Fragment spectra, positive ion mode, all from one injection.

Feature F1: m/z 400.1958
strong (>30%): 245.1170 287.1281 [C17H19O4+] 305.1389 [C17H21O5+ (C2H9NO3 lost)] 319.1545 [C18H23O5+ (CH7NO3 lost)] 333.1339 [C18H21O6+ (CH9NO2 lost)] 337.1651 [C18H25O6+ (CH5NO2 lost)] 347.1495 [C19H23O6+ (2 H2O + NH3 lost)] 351.1444 [C18H23O7+ (CH7NO lost)] 365.1603 [C19H25O7+ (H2O + NH3 lost)] 383.1706 [C19H27O8+ (NH3 lost)]
-> Likely formula C19H26O8 ([M+NH4]+, ion C19H30NO8+). Eluted at 423 s.

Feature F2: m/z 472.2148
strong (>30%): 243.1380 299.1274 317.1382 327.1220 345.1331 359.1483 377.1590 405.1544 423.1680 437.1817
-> No annotation. Eluted at 449 s.

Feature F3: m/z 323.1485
strong (>30%): 203.1066 [C13H15O2+] 217.1219 [C14H17O2+] 231.1011 [C14H15O3+ (C3H8O3 lost)] 245.1172 [C15H17O3+ (C2H6O3 lost)] 263.1277 [C15H19O4+ (C2H4O2 lost)] 273.1121 [C16H17O4+ (CH6O2 lost)] 277.1435 [C16H21O4+ (CH2O2 lost)] 291.1231 [C16H19O5+ (CH4O lost)] 305.1382 [C17H21O5+ (H2O lost)] 323.1482 [C17H23O6+ precursor]
-> Composition C17H23O6+; not identified further. Eluted at 429 s.

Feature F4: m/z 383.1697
strong (>30%): 231.1009 245.1169 [C15H17O3+] 259.1325 273.1116 287.1273 305.1381 [C17H21O5+ (C2H6O3 lost)] 333.1329 351.1448 [C18H23O7+ (CH4O lost)] 365.1589 383.1703 [C19H27O8+ precursor]
-> Likely formula C19H26O8 ([M+H]+, ion C19H27O8+). Eluted at 440 s.

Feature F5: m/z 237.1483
strong (>30%): 237.1481 [C14H21O3+ precursor]
medium (5-30%): 135.0804 [C9H11O+] 159.1167 [C12H15+ (C2H6O3 lost)] 163.0752 [C10H11O2+ (C4H10O lost)] 177.0909 [C11H13O2+ (C3H8O lost)] 177.1271 [C12H17O+ (C2H4O2 lost)] 181.0858 [C10H13O3+ (C4H8 lost)] 219.1376 [C14H19O2+ (H2O lost)]
weak (<5%): 121.0649 [C8H9O+] 137.0596 [C8H9O2+]
-> Likely formula C14H20O3 ([M+H]+, ion C14H21O3+). Eluted at 442 s.

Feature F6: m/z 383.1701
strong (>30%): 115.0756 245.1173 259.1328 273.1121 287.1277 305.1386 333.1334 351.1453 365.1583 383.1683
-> Not annotated. Eluted at 435 s.

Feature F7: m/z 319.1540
strong (>30%): 241.1222 [C16H17O2+ (C2H6O3 lost)] 255.1378 [C17H19O2+ (CH2O2 + H2O lost)] 259.1333 [C16H19O3+ (C2H4O2 lost)] 301.1437 [C18H21O4+ (H2O lost)] 319.1543 [C18H23O5+ precursor]
medium (5-30%): 199.1118 [C14H15O+] 213.1273 [C15H17O+] 245.0811 [C14H13O4+ (C4H10O lost)] 259.0970 [C15H15O4+ (C3H8O lost)] 273.1487 [C17H21O3+ (CH2O2 lost)]
-> Composition C18H23O5+; not identified further. Eluted at 460 s.

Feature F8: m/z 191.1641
strong (>30%): 117.0912 [C6H13O2+ (C4H10O lost)]
medium (5-30%): 99.0809 [C6H11O+ (C4H12O2 lost)] 115.1119 [C7H15O+ (C3H8O2 lost)] 117.0701 131.0855 145.1012 149.0963 163.0753 167.9771 173.0963
-> Likely formula C10H22O3 ([M+H]+, ion C10H23O3+). Eluted at 447 s.

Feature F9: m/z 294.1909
strong (>30%): 97.1016 [C7H13+] 125.0962 [C8H13O+] 203.1276 [C10H19O4+ (C3H9NO2 lost)] 227.1275 [C12H19O4+ (CH9NO2 lost)] 259.1538 [C13H23O5+ (H2O + NH3 lost)]
medium (5-30%): 107.0858 [C8H11+] 153.0908 [C9H13O2+] 189.1120 [C9H17O4+] 245.1376 262.1082
-> Likely formula C13H24O6 ([M+NH4]+, ion C13H28NO6+). Eluted at 428 s.
Chance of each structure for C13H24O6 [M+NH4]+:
  9-O-(2,3-dihydroxypropyl) 1-O-methyl nonanedioate, COC(=O)CCCCCCCC(=O)OCC(O)CO (in silico) (0.09)
  COC(=O)CCCCCCCC(=O)OC(CO)CO (in silico) (0.03)
  something else (0.88)

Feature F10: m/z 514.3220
strong (>30%): 89.0602 [C4H9O2+] 99.0444 [C5H7O2+] 133.0859 [C6H13O3+]
medium (5-30%): 99.0808 [C6H11O+] 114.0916 177.1121 [C8H17O4+] 401.1593 447.1653 479.1947 497.2969 [C23H45O11+ (NH3 lost)]
-> Likely formula C23H44O11 ([M+NH4]+, ion C23H48NO11+). Eluted at 434 s.

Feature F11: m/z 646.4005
strong (>30%): 89.0602 [C4H9O2+] 99.0445 [C5H7O2+] 133.0860 [C6H13O3+]
medium (5-30%): 81.0705 [C6H9+] 87.0446 [C4H7O2+] 99.0808 [C6H11O+] 177.1122 [C8H17O4+] 347.2061 391.2323 629.3745 [C29H57O14+ (NH3 lost)]
-> Likely formula C29H56O14 ([M+NH4]+, ion C29H60NO14+). Eluted at 453 s.
Chance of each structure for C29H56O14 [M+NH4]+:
  C#CCOCCOCCOCCOCCOCCOCCOCCOCCOCCOCCOCCOCCOCCO (0.21)
  something else (0.79)

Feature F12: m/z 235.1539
strong (>30%): 117.0548 [C5H9O3+]
medium (5-30%): 103.0757 [C5H11O2+] 119.0856 [C9H11+] 133.1011 [C10H13+] 147.0803 [C10H11O+ (CH12O4 lost)] 161.0959 175.0753 175.1116 189.1273 217.1222
-> Likely formula C11H22O5 ([M+H]+, ion C11H23O5+). Eluted at 466 s.

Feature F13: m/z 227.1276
strong (>30%): 125.0962 [C8H13O+] 227.1270 [C12H19O4+ precursor]
medium (5-30%): 97.1016 [C7H13+] 107.0858 [C8H11+] 135.0805 [C9H11O+ (C3H8O3 lost)] 153.0909 [C9H13O2+ (C3H6O2 lost)] 167.0704 [C9H11O3+ (C3H8O lost)] 167.1066 [C10H15O2+ (C2H4O2 lost)] 189.1121 [C9H17O4+ (C3H2 lost)] 195.1016 [C11H15O3+ (CH4O lost)]
-> Composition C12H19O4+; not identified further. Possibly an in-source product of F9. Eluted at 428 s.

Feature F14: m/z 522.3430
strong (>30%): 110.0967 [C7H12N+] 522.3422 [C29H48NO7+ precursor]
medium (5-30%): 416.3157 [C26H42NO3+] 434.3263 [C26H44NO4+ (C3H4O3 lost)] 504.3318 [C29H46NO6+ (H2O lost)]
weak (<5%): 81.0341 81.0705 93.0703 [C7H9+] 109.0651 486.3211 [C29H44NO5+ (2 H2O lost)]
-> Composition C29H48NO7+; not identified further. Eluted at 462 s.

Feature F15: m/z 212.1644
strong (>30%): 81.0704 [C6H9+] 93.0703 [C7H9+] 95.0859 [C7H11+] 107.0858 [C8H11+] 133.1012 [C10H13+ (C2H9NO2 lost)] 135.1167 [C10H15+ (C2H7NO2 lost)] 149.1324 [C11H17+ (CH5NO2 lost)] 159.1167 [C12H15+ (2 H2O + NH3 lost)] 177.1273 [C12H17O+ (H2O + NH3 lost)] 195.1378 [C12H19O2+ (NH3 lost)]
-> Composition C12H22NO2+; not identified further. Eluted at 450 s.

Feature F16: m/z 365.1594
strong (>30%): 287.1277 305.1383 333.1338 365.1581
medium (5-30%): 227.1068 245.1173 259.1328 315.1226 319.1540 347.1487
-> Unassigned. Eluted at 461 s.

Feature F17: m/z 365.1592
strong (>30%): 287.1277 [C17H19O4+ (C2H6O3 lost)] 347.1487 [C19H23O6+ (H2O lost)] 365.1589 [C19H25O7+ precursor]
medium (5-30%): 227.1066 [C15H15O2+] 241.1221 [C16H17O2+] 245.1173 [C15H17O3+] 259.1328 [C16H19O3+] 305.1387 [C17H21O5+ (C2H4O2 lost)] 333.1348 [C18H21O6+ (CH4O lost)] 347.1856
-> Composition C19H25O7+; not identified further. Eluted at 448 s.

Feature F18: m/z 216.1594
strong (>30%): 86.0969 [C5H12N+] 128.1070 [C7H14NO+ from *CN(CCCC)C(C)=O] 170.1174 [C9H16NO2+ (C2H6O lost)]
medium (5-30%): 174.1486 [C9H20NO2+ (C2H2O lost)]
weak (<5%): 216.1585 [C11H22NO3+ precursor]
-> Ethyl 3-(N-butylacetamido)propionate, CCCCN(CCC(=O)OCC)C(C)=O; C11H21NO3, [M+H]+. No standard was run. Class: Carboxylic acids and derivatives. Eluted at 459 s.
Chance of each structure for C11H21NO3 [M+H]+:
  Ethyl 3-(N-butylacetamido)propionate, CCCCN(CCC(=O)OCC)C(C)=O (0.96)
  something else (0.04)

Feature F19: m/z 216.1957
strong (>30%): 83.0860 [C6H11+] 97.1015 [C7H13+] 163.1479 [C12H19+ (2 H2O + NH3 lost)] 181.1585 [C12H21O+ (H2O + NH3 lost)] 198.1850 [C12H24NO+ (H2O lost)]
medium (5-30%): 81.0704 [C6H9+] 95.0859 [C7H11+] 107.0858 [C8H11+] 121.1012 [C9H13+ (C3H13NO2 lost)] 125.0961
-> Composition C12H26NO2+; not identified further. Eluted at 450 s.

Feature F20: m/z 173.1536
strong (>30%): 117.0912 [C6H13O2+ (C4H8 lost)] 145.1011
medium (5-30%): 81.0705 [C6H9+ (C4H12O2 lost)] 95.0860 [C7H11+ (C3H10O2 lost)] 99.0809 [C6H11O+ (C4H10O lost)] 115.1120 [C7H15O+ (C3H6O lost)] 122.0194 131.0856 150.0141 173.1535 [C10H21O2+ precursor]
-> Likely formula C10H20O2 ([M+H]+, ion C10H21O2+). Eluted at 457 s.

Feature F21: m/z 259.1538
strong (>30%): 97.1015 [C7H13+] 125.0960 [C8H13O+] 189.1118 [C9H17O4+ (C4H6O lost)] 203.1274 [C10H19O4+ (C3H4O lost)] 259.1535 [C13H23O5+ precursor]
medium (5-30%): 83.0860 [C6H11+] 107.0857 [C8H11+] 135.0803 [C9H11O+] 153.0908 [C9H13O2+] 171.1013 [C9H15O3+ (C4H8O2 lost)]
-> Composition C13H23O5+; not identified further. Possibly formed in the source. Eluted at 426 s.

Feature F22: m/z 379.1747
strong (>30%): 301.1440 [C18H21O4+ (C2H6O3 lost)] 361.1655 [C20H25O6+ (H2O lost)] 379.1755 [C20H27O7+ precursor]
medium (5-30%): 241.1227 [C16H17O2+] 255.1385 [C17H19O2+] 287.1288 [C17H19O4+ (C3H8O3 lost)] 319.1552 [C18H23O5+ (C2H4O2 lost)] 329.1391 [C19H21O5+ (CH6O2 lost)] 333.1703 [C19H25O5+ (CH2O2 lost)] 347.1511
-> Composition C20H27O7+; not identified further. Eluted at 444 s.

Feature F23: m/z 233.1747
strong (>30%): 81.0705 [C6H9+] 97.0652 [C6H9O+] 99.0808 [C6H11O+] 115.0756 [C6H11O2+] 117.0912 [C6H13O2+] 145.1012 [C11H13+ (CH12O4 lost)] 157.1223 [C9H17O2+ (C3H8O2 lost)] 159.1167 173.0961 187.1117
-> Composition C12H25O4+; not identified further. Eluted at 419 s.

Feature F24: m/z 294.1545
strong (>30%): 157.0495 [C7H9O4+]
medium (5-30%): 129.0183 [C5H5O4+] 133.0495 [C5H9O4+] 203.0912 [C9H15O5+ (C3H9NO2 lost)]
weak (<5%): 105.0185 [C3H5O4+] 157.0135
-> C12H20O7, seen as [M+NH4]+. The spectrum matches Triethyl citrate, CCOC(=O)CC(O)(CC(=O)OCC)C(=O)OCC (MSI level 2). Eluted at 452 s.

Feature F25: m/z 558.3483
strong (>30%): 89.0602 [C4H9O2+] 99.0444 [C5H7O2+] 133.0859 [C6H13O3+]
medium (5-30%): 81.0704 [C6H9+] 87.0446 [C4H7O2+] 99.0808 [C6H11O+] 177.1122 [C8H17O4+] 303.1802 [C15H27O6+] 347.2062 541.3209
-> Likely formula C25H48O12 ([M+NH4]+, ion C25H52NO12+). Eluted at 441 s.

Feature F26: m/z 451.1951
strong (>30%): 267.1377 [C18H19O2+] 295.1326 313.1431 327.1588 341.1378 355.1536 373.1649 [C21H25O6+ (C2H6O3 lost)] 401.1592 419.1781 433.1862 [C23H29O8+ (H2O lost)]
-> Composition C23H31O9+; not identified further. Eluted at 455 s.

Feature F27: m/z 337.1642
strong (>30%): 203.1066 [C13H15O2+] 217.0860 [C13H13O3+] 217.1217 231.1016 [C14H15O3+] 231.1376 [C15H19O2+] 245.1169 [C15H17O3+ (C3H8O3 lost)] 259.1325 [C16H19O3+ (C2H6O3 lost)] 277.1068 [C15H17O5+ (C3H8O lost)] 319.1538 [C18H23O5+ (H2O lost)] 337.1636 [C18H25O6+ precursor]
-> Likely formula C18H24O6 ([M+H]+, ion C18H25O6+). Eluted at 436 s.

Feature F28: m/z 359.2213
strong (>30%): 187.1117 [C13H15O+] 189.0909 [C12H13O2+] 203.1067 [C13H15O2+] 211.1125 [C15H15O+] 213.1458 231.1010 239.1443 [C17H19O+] 299.1276 341.1382 341.1736
-> Composition C22H31O4+; not identified further. Eluted at 440 s.

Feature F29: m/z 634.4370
strong (>30%): 89.0602 [C4H9O2+] 133.0859 [C6H13O3+]
medium (5-30%): 87.0446 [C4H7O2+] 101.0600 [C5H9O2+] 103.0757 [C5H11O2+] 117.0548 [C5H9O3+] 131.0703 [C6H11O3+] 147.1015 [C7H15O3+] 177.1121 [C8H17O4+] 191.1276 [C9H19O4+]
-> Likely formula C29H60O13 ([M+NH4]+, ion C29H64NO13+). Eluted at 424 s.

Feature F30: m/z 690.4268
strong (>30%): 89.0602 [C4H9O2+] 99.0445 [C5H7O2+] 133.0860 [C6H13O3+]
medium (5-30%): 81.0705 [C6H9+] 87.0446 [C4H7O2+] 99.0808 [C6H11O+] 177.1122 [C8H17O4+] 391.2325 435.2589 673.4008 [C31H61O15+ (NH3 lost)]
-> Likely formula C31H60O15 ([M+NH4]+, ion C31H64NO15+). Eluted at 458 s.
Chance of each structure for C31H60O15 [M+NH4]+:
  C#CCOCCOCCOCCOCCOCCOCCOCCOCCOCCOCCOCCOCCOCCOCCO (0.19)
  C=CC(=O)OCCOCCOCCOCCOCCOCCOCCOCCOCCOCCOCCOCCOCCOCC (0.06)
  something else (0.75)

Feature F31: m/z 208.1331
strong (>30%): 84.9602 135.0440 [C8H7O2+ (C4H11N lost)] 208.1329 [C12H18NO2+ precursor]
medium (5-30%): 100.0760 [C5H10NO+] 102.9706 120.9809 143.9967
weak (<5%): 125.9862 162.0073 167.0127
-> Composition C12H18NO2+; not identified further. Eluted at 438 s.

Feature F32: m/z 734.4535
strong (>30%): 89.0603 [C4H9O2+] 99.0445 [C5H7O2+] 133.0860 [C6H13O3+]
medium (5-30%): 81.0705 [C6H9+] 87.0446 [C4H7O2+] 99.0809 [C6H11O+] 143.1068 [C8H15O2+] 177.1122 [C8H17O4+] 435.2586 717.4270 [C33H65O16+ (NH3 lost)]
-> Likely formula C33H64O16 ([M+NH4]+, ion C33H68NO16+). Eluted at 463 s.

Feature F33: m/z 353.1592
strong (>30%): 215.1065 [C14H15O2+] 229.1221 [C15H17O2+] 233.1168 [C14H17O3+] 261.1121 [C15H17O4+ (C3H8O3 lost)] 275.1275 [C16H19O4+ (C2H6O3 lost)] 293.1387 [C16H21O5+ (C2H4O2 lost)] 303.1225 [C17H19O5+ (CH6O2 lost)] 321.1335 [C17H21O6+ (CH4O lost)] 335.1485 353.1585 [C18H25O7+ precursor]
-> Likely formula C18H24O7 ([M+H]+, ion C18H25O7+). Eluted at 434 s.

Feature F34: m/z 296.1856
strong (>30%): 190.1588 [C13H20N+] 250.1799 [C15H24NO2+ (CH2O2 lost)] 296.1852 [C16H26NO4+ precursor]
medium (5-30%): 80.0501 [C5H6N+] 107.0858 [C8H11+] 135.0804 [C9H11O+] 149.1324 [C11H17+] 167.1066 [C10H15O2+] 191.1429 [C13H19O+] 214.1072 [C10H16NO4+ (C6H10 lost)]
-> Likely formula C16H25NO4 ([M+H]+, ion C16H26NO4+). Eluted at 420 s.

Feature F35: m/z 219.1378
strong (>30%): 177.0910 [C11H13O2+ (C3H6 lost)] 219.1376 [C14H19O2+ precursor]
medium (5-30%): 131.0856 [C10H11+ (C4H8O2 lost)] 145.1012 [C11H13+ (C3H6O2 lost)] 159.0804 [C11H11O+ (C3H8O lost)] 159.1168 [C12H15+ (C2H4O2 lost)] 163.0753 [C10H11O2+ (C4H8 lost)] 164.0832 [C10H12O2+•] 191.1066 [C12H15O2+ (C2H4 lost)] 201.0909
-> Composition C14H19O2+; not identified further. Eluted at 458 s.

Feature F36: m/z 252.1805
strong (>30%): 117.0548 [C5H9O3+]
medium (5-30%): 103.0757 [C5H11O2+] 179.0912 [C7H15O5+ (C4H11N lost)] 235.1536 [C11H23O5+ (NH3 lost)]
weak (<5%): 87.0445 89.0601 101.0964 107.0705 119.0702 220.0965
-> Likely formula C11H22O5 ([M+NH4]+, ion C11H26NO5+). Eluted at 465 s.
Chance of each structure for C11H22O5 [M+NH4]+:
  methyl 2-[2-(2-butoxyethoxy)ethoxy]acetate, CCCCOCCOCCOCC(=O)OC (0.47)
  CCCCOCCOCCOC(=O)COC (in silico) (0.03)
  something else (0.50)

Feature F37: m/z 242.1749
strong (>30%): 161.1323 [C12H17+ (CH7NO3 lost)] 179.1428 [C12H19O+ (CH5NO2 lost)] 189.1272 [C13H17O+ (2 H2O + NH3 lost)] 207.1377 [C13H19O2+ (H2O + NH3 lost)] 242.1740 [C13H24NO3+ precursor]
medium (5-30%): 81.0704 [C6H9+] 95.0859 [C7H11+] 119.0856 [C9H11+] 137.1323 [C10H17+] 171.1166 [C13H15+ (H9NO3 lost)]
-> Composition C13H24NO3+; not identified further. Eluted at 427 s.

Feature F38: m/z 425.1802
strong (>30%): 117.0913 [C6H13O2+] 315.1225 [C18H19O5+] 347.1490 [C19H23O6+ (C2H6O3 lost)] 425.1833 [C21H29O9+ precursor]
medium (5-30%): 269.1169 287.1275 [C17H19O4+] 329.1380 333.1331 [C18H21O6+ (C3H8O3 lost)] 375.1434 393.1532
-> Likely formula C21H28O9 ([M+H]+, ion C21H29O9+). Eluted at 463 s.

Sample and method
Source given for the study: Microbiota
MS platform: Q Exactive
Sample: method: Q Exactive; material: coral reef dissolved organic matter
Dataset: 190325 TX CU18 MCSMAC MeOH H20 FA
